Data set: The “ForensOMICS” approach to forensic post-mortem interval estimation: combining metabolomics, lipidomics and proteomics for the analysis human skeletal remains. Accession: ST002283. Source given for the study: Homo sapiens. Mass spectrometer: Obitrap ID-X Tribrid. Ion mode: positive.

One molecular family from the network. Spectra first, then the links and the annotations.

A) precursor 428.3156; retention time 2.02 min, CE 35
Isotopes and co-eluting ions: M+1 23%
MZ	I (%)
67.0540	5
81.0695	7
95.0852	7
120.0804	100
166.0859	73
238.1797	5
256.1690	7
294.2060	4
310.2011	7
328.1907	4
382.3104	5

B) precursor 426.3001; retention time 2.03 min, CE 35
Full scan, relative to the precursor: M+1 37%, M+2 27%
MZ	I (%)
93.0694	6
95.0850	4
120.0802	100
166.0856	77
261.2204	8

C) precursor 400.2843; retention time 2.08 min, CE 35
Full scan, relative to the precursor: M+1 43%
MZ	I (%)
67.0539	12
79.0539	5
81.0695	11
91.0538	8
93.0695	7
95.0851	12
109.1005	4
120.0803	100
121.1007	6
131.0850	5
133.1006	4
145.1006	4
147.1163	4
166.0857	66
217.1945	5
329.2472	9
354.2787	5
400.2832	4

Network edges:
A vs B: delta m/z 2.0155, +H2
B vs C: delta m/z 26.0158, +C2H2

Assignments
B: C27H39NO3, seen as [M+H]+: FA 18:3 amide of phenylalanine. Compound class: N-acyl amide.
A: C27H42NO3+; most likely C27H41NO3 as [M+H]+. No structure assigned. Likely class: Carboxylic acids and derivatives.
C: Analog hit: FA 20:3 amide of phenylalanine | [M+H]+ | delta -54.0470 | -C4H6. (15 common, 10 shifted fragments) Ion C25H38NO3+, neutral C25H37NO3. Treat the relationship as a lead only.
